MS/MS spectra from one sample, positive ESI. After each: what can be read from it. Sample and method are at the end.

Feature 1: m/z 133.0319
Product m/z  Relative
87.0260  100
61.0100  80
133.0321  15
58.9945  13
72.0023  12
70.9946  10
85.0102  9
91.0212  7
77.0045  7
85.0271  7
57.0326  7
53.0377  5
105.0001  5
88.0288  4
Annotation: Ion C5H9O2S+, likely [M+H]+ of C5H8O2S; structure open. Retention time: 92 s.
Candidates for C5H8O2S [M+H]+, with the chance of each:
3-methylsulfanyloxolan-2-one, CSC1CCOC1=O, p=0.42
other, p=0.58
Peak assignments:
m/z 53.0377 C4H5+ (loss of CH4O2S)
m/z 57.0326 C3H5O+ (loss of C2H4OS)
m/z 58.9945 C2H3S+ (loss of C3H6O2)
m/z 61.0100 C2H5S+ (loss of C3H4O2)
m/z 70.9946 C3H3S+ (loss of C2H6O2)
m/z 85.0102 C4H5S+ (loss of CH4O2)
m/z 87.0260 C4H7S+ (loss of CH2O2)
m/z 91.0212 C3H7OS+ (loss of C2H2O)
m/z 105.0001 C3H5O2S+ (loss of C2H4)
m/z 133.0321 precursor

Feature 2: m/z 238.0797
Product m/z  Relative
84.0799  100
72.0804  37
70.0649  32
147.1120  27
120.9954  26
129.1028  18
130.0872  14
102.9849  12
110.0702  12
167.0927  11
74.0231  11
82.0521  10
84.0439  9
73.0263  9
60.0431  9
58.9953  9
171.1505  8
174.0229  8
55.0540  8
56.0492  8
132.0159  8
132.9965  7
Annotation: Composition C8H13N3NaO4+; not identified further. This ion alone may not settle the call. Retention time: 80 s.
Peak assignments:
m/z 55.0540 C4H7+
m/z 56.0492 C3H6N+
m/z 70.0649 C4H8N+
m/z 72.0804 C4H10N+
m/z 74.0231 C2H4NO2+
m/z 84.0439 C4H6NO+
m/z 84.0799 C5H10N+
m/z 129.1028 C6H13N2O+
m/z 130.0872 C6H12NO2+

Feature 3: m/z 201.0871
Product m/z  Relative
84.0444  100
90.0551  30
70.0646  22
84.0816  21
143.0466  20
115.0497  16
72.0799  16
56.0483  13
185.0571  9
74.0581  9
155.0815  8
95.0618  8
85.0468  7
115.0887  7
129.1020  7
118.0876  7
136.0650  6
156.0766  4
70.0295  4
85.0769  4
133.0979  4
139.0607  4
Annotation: Composition C8H13N2O4+; not identified further. Likely class: Carboxylic acids and derivatives. Retention time: 78 s.
Peak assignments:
m/z 70.0295 C3H4NO+
m/z 70.0646 C4H8N+
m/z 72.0799 C4H10N+
m/z 84.0444 C4H6NO+
m/z 84.0816 C5H10N+
m/z 85.0769 C4H9N2+
m/z 90.0551 C3H8NO2+
m/z 115.0497 C4H7N2O2+ (loss of C4H6O2)
m/z 129.1020 C6H13N2O+ (loss of C2O3)
m/z 155.0815 C7H11N2O2+ (loss of CH2O2)

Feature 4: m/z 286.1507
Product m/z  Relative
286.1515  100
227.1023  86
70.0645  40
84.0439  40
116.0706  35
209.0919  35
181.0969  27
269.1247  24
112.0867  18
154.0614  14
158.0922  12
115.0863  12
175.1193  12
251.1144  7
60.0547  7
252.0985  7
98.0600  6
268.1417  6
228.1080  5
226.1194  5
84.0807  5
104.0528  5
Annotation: Ion C11H20N5O4+, likely [M+H]+ of C11H19N5O4; structure open. Retention time: 98 s.
Candidates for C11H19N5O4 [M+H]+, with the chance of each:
cyclo(L-arginyl-glutamyl), N=C(N)NCCCC1NC(=O)C(CCC(=O)O)NC1=O, p=0.35
NC(N)=NCCCC(NC(=O)C1CCC(=O)N1)C(=O)O, p=0.10
other, p=0.55
Peak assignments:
m/z 70.0645 C4H8N+
m/z 84.0439 C4H6NO+
m/z 84.0807 C5H10N+
m/z 98.0600 C5H8NO+
m/z 112.0867 C5H10N3+
m/z 115.0863 C5H11N2O+
m/z 116.0706 C5H10NO2+
m/z 154.0614 C6H8N3O2+
m/z 158.0922 C6H12N3O2+
m/z 175.1193 C6H15N4O2+
m/z 181.0969 C9H13N2O2+
m/z 209.0919 C10H13N2O3+ (loss of CH7N3O)
m/z 226.1194 C10H16N3O3+ (loss of CH4N2O)
m/z 227.1023 C10H15N2O4+ (loss of CH5N3)
m/z 251.1144 C11H15N4O3+ (loss of H2O + NH3)
m/z 268.1417 C11H18N5O3+ (loss of H2O)
m/z 269.1247 C11H17N4O4+ (loss of NH3)
m/z 286.1515 precursor

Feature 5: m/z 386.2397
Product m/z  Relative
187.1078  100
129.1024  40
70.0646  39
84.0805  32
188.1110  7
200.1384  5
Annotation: Ion C17H32N5O5+, likely [M+H]+ of C17H31N5O5; structure open. Likely class: Polypeptides. Retention time: 80 s.
Candidates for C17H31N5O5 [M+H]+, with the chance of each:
CC(NC(=O)C1CCCN1C(=O)C(C)NC(=O)C(N)CCCCN)C(=O)O (in silico), p=0.14
CC(N)C(=O)NC(CCCCN)C(=O)N1CCCC1C(=O)NC(C)C(=O)O (in silico), p=0.03
other, p=0.83
Peak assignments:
m/z 70.0646 C4H8N+
m/z 84.0805 C5H10N+
m/z 129.1024 C6H13N2O+
m/z 187.1078 C8H15N2O3+

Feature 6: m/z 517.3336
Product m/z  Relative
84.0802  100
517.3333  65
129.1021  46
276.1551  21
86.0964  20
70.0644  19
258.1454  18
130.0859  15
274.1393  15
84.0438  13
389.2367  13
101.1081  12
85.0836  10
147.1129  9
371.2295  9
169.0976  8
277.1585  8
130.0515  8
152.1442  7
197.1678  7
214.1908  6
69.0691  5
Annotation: Ion C23H45N6O7+, likely [M+H]+ of C23H44N6O7; structure open. Likely class: Polypeptides. Retention time: 88 s.
Peak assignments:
m/z 69.0691 C5H9+
m/z 70.0644 C4H8N+
m/z 84.0438 C4H6NO+
m/z 84.0802 C5H10N+
m/z 86.0964 C5H12N+
m/z 101.1081 C5H13N2+
m/z 129.1021 C6H13N2O+
m/z 130.0859 C6H12NO2+
m/z 147.1129 C6H15N2O2+
m/z 152.1442 C10H18N+
m/z 169.0976 C8H13N2O2+
m/z 214.1908 C11H24N3O+
m/z 258.1454 C11H20N3O4+
m/z 274.1393 C11H20N3O5+
m/z 276.1551 C11H22N3O5+
m/z 371.2295 C17H31N4O5+
m/z 517.3333 precursor

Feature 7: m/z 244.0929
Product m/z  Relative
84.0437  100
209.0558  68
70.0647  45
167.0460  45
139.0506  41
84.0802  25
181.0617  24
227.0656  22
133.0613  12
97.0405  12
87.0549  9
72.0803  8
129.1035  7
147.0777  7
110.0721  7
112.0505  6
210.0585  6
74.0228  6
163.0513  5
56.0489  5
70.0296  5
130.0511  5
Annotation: Composition C9H14N3O5+; not identified further. Retention time: 90 s.
Peak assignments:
m/z 56.0489 C3H6N+
m/z 70.0296 C3H4NO+
m/z 70.0647 C4H8N+
m/z 72.0803 C4H10N+
m/z 74.0228 C2H4NO2+
m/z 84.0437 C4H6NO+
m/z 84.0802 C5H10N+
m/z 87.0549 C3H7N2O+
m/z 97.0405 C4H5N2O+
m/z 110.0721 C5H8N3+
m/z 112.0505 C4H6N3O+
m/z 133.0613 C4H9N2O3+
m/z 139.0506 C6H7N2O2+
m/z 167.0460 C7H7N2O3+ (loss of C2H7NO2)
m/z 181.0617 C8H9N2O3+ (loss of CH5NO2)
m/z 209.0558 C9H9N2O4+ (loss of H2O + NH3)
m/z 227.0656 C9H11N2O5+ (loss of NH3)

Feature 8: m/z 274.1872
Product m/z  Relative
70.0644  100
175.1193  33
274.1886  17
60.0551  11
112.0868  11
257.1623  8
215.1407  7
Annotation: Ion C11H24N5O3+, likely [M+H]+ of C11H23N5O3; structure open. Retention time: 83 s.
Candidates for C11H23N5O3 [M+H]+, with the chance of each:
Arg-Val, CC(C)C(NC(=O)C(N)CCCNC(=N)N)C(=O)O, p=0.20
other, p=0.80
Peak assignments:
m/z 70.0644 C4H8N+
m/z 112.0868 C5H10N3+
m/z 175.1193 C6H15N4O2+ (loss of C5H9NO)
m/z 274.1886 precursor

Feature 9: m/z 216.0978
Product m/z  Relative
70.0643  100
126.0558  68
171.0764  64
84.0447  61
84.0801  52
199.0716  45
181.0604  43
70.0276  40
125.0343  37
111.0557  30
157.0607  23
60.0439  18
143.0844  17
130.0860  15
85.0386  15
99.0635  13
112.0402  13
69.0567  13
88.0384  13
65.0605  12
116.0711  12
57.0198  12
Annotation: Composition C8H14N3O4+; not identified further. Retention time: 84 s.
Peak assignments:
m/z 60.0439 C2H6NO+
m/z 70.0643 C4H8N+
m/z 84.0447 C4H6NO+
m/z 84.0801 C5H10N+
m/z 88.0384 C3H6NO2+
m/z 111.0557 C5H7N2O+
m/z 112.0402 C5H6NO2+
m/z 116.0711 C5H10NO2+
m/z 125.0343 C5H5N2O2+ (loss of C3H9NO2)
m/z 126.0558 C6H8NO2+ (loss of C2H6N2O2)
m/z 130.0860 C6H12NO2+ (loss of C2H2N2O2)
m/z 157.0607 C6H9N2O3+ (loss of C2H5NO)
m/z 171.0764 C7H11N2O3+ (loss of CH3NO)
m/z 181.0604 C8H9N2O3+ (loss of H2O + NH3)
m/z 199.0716 C8H11N2O4+ (loss of NH3)

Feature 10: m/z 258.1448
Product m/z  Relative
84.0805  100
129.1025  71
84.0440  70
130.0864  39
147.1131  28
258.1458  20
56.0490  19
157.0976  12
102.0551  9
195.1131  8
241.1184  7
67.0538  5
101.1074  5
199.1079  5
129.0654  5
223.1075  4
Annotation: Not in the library, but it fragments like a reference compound (NC(CCCCNC(=O)CCC(N)C(=O)O)C(=O)O) offset by -18.0106 = -H2O. (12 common, 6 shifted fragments) Ion formula C11H20N3O4+. Treat the relationship as a lead only. Retention time: 82 s.
Peak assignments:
m/z 56.0490 C3H6N+
m/z 84.0440 C4H6NO+
m/z 84.0805 C5H10N+
m/z 101.1074 C5H13N2+
m/z 102.0551 C4H8NO2+
m/z 129.1025 C6H13N2O+
m/z 130.0864 C6H12NO2+
m/z 147.1131 C6H15N2O2+
m/z 195.1131 C10H15N2O2+ (loss of CH5NO2)
m/z 241.1184 C11H17N2O4+ (loss of NH3)
m/z 258.1458 precursor

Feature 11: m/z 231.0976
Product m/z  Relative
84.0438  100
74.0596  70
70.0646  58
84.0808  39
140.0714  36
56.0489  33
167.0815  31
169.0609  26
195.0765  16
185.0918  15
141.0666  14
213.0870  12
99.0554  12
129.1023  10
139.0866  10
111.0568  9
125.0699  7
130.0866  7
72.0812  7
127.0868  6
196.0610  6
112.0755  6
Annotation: Composition C9H15N2O5+; not identified further. Likely class: Carboxylic acids and derivatives. Retention time: 90 s.
Peak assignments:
m/z 56.0489 C3H6N+
m/z 70.0646 C4H8N+
m/z 72.0812 C4H10N+
m/z 74.0596 C3H8NO+
m/z 84.0438 C4H6NO+
m/z 84.0808 C5H10N+
m/z 99.0554 C4H7N2O+
m/z 112.0755 C6H10NO+
m/z 127.0868 C6H11N2O+
m/z 129.1023 C6H13N2O+
m/z 130.0866 C6H12NO2+
m/z 139.0866 C7H11N2O+ (loss of C2H4O4)
m/z 140.0714 C7H10NO2+ (loss of C2H5NO3)
m/z 141.0666 C6H9N2O2+ (loss of C3H6O3)
m/z 167.0815 C8H11N2O2+ (loss of CH2O2 + H2O)
m/z 169.0609 C7H9N2O3+ (loss of C2H6O2)
m/z 185.0918 C8H13N2O3+ (loss of CH2O2)
m/z 195.0765 C9H11N2O3+ (loss of 2 H2O)
m/z 196.0610 C9H10NO4+ (loss of H2O + NH3)
m/z 213.0870 C9H13N2O4+ (loss of H2O)

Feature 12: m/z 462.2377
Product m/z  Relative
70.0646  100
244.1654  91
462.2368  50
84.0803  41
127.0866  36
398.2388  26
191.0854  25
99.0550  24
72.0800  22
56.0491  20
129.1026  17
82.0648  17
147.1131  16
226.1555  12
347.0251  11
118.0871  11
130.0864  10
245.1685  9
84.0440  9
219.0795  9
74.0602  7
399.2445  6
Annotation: Ion C19H36N5O6S+, likely [M+H]+ of C19H35N5O6S; structure open. Retention time: 85 s.
Candidates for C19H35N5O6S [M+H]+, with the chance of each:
CC(NC(=O)C(N)CCS(C)=O)C(=O)N1CCCC1C(=O)NC(CCCCN)C(=O)O (in silico), p=0.13
other, p=0.87
Peak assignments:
m/z 56.0491 C3H6N+
m/z 70.0646 C4H8N+
m/z 72.0800 C4H10N+
m/z 74.0602 C3H8NO+
m/z 82.0648 C5H8N+
m/z 84.0440 C4H6NO+
m/z 84.0803 C5H10N+
m/z 99.0550 C4H7N2O+
m/z 118.0871 C5H12NO2+
m/z 127.0866 C6H11N2O+
m/z 129.1026 C6H13N2O+
m/z 130.0864 C6H12NO2+
m/z 147.1131 C6H15N2O2+
m/z 219.0795 C8H15N2O3S+
m/z 226.1555 C11H20N3O2+
m/z 244.1654 C11H22N3O3+
m/z 398.2388 C18H32N5O5+ (loss of CH4OS)
m/z 462.2368 precursor

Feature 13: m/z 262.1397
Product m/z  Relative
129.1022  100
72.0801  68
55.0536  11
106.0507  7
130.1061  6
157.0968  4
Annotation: Ion C10H20N3O5+, likely [M+H]+ of C10H19N3O5; structure open. Likely class: Polypeptides. Retention time: 96 s.
Candidates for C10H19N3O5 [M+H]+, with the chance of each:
Gly-Val-Ser, CC(C)C(NC(=O)CN)C(=O)NC(CO)C(=O)O, p=0.23
Val-Gly-Ser, CC(C)C(N)C(=O)NCC(=O)NC(CO)C(=O)O, p=0.06
other, p=0.71
Peak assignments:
m/z 55.0536 C4H7+
m/z 72.0801 C4H10N+
m/z 106.0507 C3H8NO3+
m/z 129.1022 C6H13N2O+
m/z 157.0968 C7H13N2O2+

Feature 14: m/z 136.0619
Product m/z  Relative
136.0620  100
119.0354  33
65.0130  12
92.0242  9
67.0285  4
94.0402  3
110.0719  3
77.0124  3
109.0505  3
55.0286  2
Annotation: C5H5N5, seen as [M+H]+. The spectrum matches Adenine, Nc1ncnc2[nH]cnc12 (MSI level 2). Class: Imidazopyrimidines. Retention time: 91 s.
Peak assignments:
m/z 55.0286 C2H3N2+ (loss of C3H3N3)
m/z 65.0130 C3HN2+ (loss of C2H5N3)
m/z 67.0285 C3H3N2+ (loss of C2H3N3)
m/z 92.0242 C4H2N3+ (loss of CH4N2)
m/z 94.0402 C4H4N3+ (loss of CH2N2)
m/z 109.0505 C4H5N4+ (loss of HCN)
m/z 119.0354 C5H3N4+ (loss of NH3)
m/z 136.0620 precursor

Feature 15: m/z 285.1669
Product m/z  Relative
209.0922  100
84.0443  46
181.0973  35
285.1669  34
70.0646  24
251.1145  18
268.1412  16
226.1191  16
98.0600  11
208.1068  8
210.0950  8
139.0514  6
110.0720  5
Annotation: Ion C11H21N6O3+, likely [M+H]+ of C11H20N6O3; structure open. Likely class: Carboxylic acids and derivatives. Retention time: 86 s.
Candidates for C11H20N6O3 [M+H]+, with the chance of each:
N=C(N)NCCCC1NC(=O)C(CCC(N)=O)NC1=O (in silico), p=0.14
other, p=0.86
Peak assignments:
m/z 70.0646 C4H8N+
m/z 84.0443 C4H6NO+
m/z 98.0600 C5H8NO+
m/z 110.0720 C5H8N3+
m/z 181.0973 C9H13N2O2+
m/z 226.1191 C10H16N3O3+ (loss of CH5N3)
m/z 268.1412 C11H18N5O3+ (loss of NH3)
m/z 285.1669 precursor

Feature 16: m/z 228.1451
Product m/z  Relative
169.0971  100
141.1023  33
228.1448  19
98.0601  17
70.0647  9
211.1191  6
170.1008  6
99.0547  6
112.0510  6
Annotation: Ion C9H18N5O2+, likely [M+H]+ of C9H17N5O2; structure open. Likely class: Carboxylic acids and derivatives. Retention time: 98 s.
Peak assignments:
m/z 70.0647 C4H8N+
m/z 98.0601 C5H8NO+
m/z 99.0547 C4H7N2O+
m/z 112.0510 C4H6N3O+
m/z 141.1023 C7H13N2O+ (loss of C2H5N3O)
m/z 169.0971 C8H13N2O2+ (loss of CH5N3)
m/z 211.1191 C9H15N4O2+ (loss of NH3)
m/z 228.1448 precursor

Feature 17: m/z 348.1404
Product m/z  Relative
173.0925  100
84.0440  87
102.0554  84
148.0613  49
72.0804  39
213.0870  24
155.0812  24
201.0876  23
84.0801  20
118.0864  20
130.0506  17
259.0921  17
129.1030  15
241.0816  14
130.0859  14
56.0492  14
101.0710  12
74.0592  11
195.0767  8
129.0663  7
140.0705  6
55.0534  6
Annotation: Ion C13H22N3O8+, likely [M+H]+ of C13H21N3O8; structure open. Retention time: 89 s.
Peak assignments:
m/z 55.0534 C4H7+
m/z 56.0492 C3H6N+
m/z 72.0804 C4H10N+
m/z 74.0592 C3H8NO+
m/z 84.0440 C4H6NO+
m/z 84.0801 C5H10N+
m/z 101.0710 C4H9N2O+
m/z 102.0554 C4H8NO2+
m/z 118.0864 C5H12NO2+
m/z 129.0663 C5H9N2O2+
m/z 129.1030 C6H13N2O+
m/z 130.0506 C5H8NO3+
m/z 130.0859 C6H12NO2+
m/z 140.0705 C7H10NO2+
m/z 148.0613 C5H10NO4+
m/z 155.0812 C7H11N2O2+
m/z 173.0925 C7H13N2O3+
m/z 195.0767 C9H11N2O3+
m/z 201.0876 C8H13N2O4+
m/z 213.0870 C9H13N2O4+
m/z 241.0816 C10H13N2O5+
m/z 259.0921 C10H15N2O6+ (loss of C3H7NO2)

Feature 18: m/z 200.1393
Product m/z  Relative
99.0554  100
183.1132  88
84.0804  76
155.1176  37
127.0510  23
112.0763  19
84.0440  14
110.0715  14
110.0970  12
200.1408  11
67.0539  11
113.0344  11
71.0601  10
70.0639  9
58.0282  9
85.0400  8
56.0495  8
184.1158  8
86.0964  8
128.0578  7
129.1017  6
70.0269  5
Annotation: Composition C9H18N3O2+; not identified further. Likely class: Carboxylic acids and derivatives. Retention time: 81 s.
Candidates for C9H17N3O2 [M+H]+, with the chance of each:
3-(4-aminobutyl)-6-methylpiperazine-2,5-dione, CC1NC(=O)C(CCCCN)NC1=O, p=0.27
other, p=0.73
Peak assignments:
m/z 56.0495 C3H6N+
m/z 58.0282 C2H4NO+
m/z 67.0539 C5H7+
m/z 71.0601 C3H7N2+
m/z 84.0440 C4H6NO+
m/z 84.0804 C5H10N+
m/z 85.0400 C3H5N2O+
m/z 86.0964 C5H12N+
m/z 99.0554 C4H7N2O+
m/z 110.0715 C5H8N3+ (loss of C4H10O2)
m/z 110.0970 C7H12N+ (loss of C2H6N2O2)
m/z 112.0763 C6H10NO+ (loss of C3H8N2O)
m/z 113.0344 C4H5N2O2+ (loss of C5H13N)
m/z 127.0510 C5H7N2O2+ (loss of C4H11N)
m/z 129.1017 C6H13N2O+ (loss of C3H5NO)
m/z 155.1176 C8H15N2O+ (loss of CH3NO)
m/z 183.1132 C9H15N2O2+ (loss of NH3)
m/z 200.1408 precursor

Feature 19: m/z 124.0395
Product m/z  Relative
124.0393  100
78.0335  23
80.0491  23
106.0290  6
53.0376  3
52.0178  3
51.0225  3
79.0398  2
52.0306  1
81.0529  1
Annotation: Putatively nicotinic acid (C6H5NO2, [M+H]+): O=C(O)c1cccnc1 The isomer Isonicotinic acid (O=C(O)c1ccncc1) fits about as well. Compound class: Pyridines and derivatives. Retention time: 97 s.
Peak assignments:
m/z 51.0225 C4H3+ (loss of C2H3NO2)
m/z 78.0335 C5H4N+ (loss of CH2O2)
m/z 80.0491 C5H6N+ (loss of CO2)
m/z 106.0290 C6H4NO+ (loss of H2O)
m/z 124.0393 precursor

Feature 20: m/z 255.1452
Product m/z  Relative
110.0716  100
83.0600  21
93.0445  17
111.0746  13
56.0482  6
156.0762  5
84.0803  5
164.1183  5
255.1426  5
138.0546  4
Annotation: Formula C11H18N4O3, ion [M+H]+. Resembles histidyl-dl-valine (CC(C)C(NC(=O)C(N)Cc1c[nH]cn1)C(=O)O) but not peak for peak; possibly an isomer. Compound class: Organic acids and derivatives > Carboxylic acids and derivatives. Retention time: 79 s.
Peak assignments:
m/z 83.0600 C4H7N2+
m/z 84.0803 C5H10N+
m/z 93.0445 C5H5N2+
m/z 110.0716 C5H8N3+
m/z 156.0762 C6H10N3O2+ (loss of C5H9NO)
m/z 164.1183 C9H14N3+ (loss of C2H5NO3)
m/z 255.1426 precursor

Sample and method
Organism or sample type: Pseudomonas aeruginosa
Acquired on: timsTOF Pro
Preparation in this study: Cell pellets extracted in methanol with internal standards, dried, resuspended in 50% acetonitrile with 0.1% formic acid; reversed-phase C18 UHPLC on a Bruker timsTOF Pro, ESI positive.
Sample metadata: method: reversed-phase C18 LC-MS, ESI positive, timsTOF Pro; strain: isolate ESP046; extract: methanol; time: grown to OD600 about 2; medium: LB medium; material: bacterial cell pellet
Project: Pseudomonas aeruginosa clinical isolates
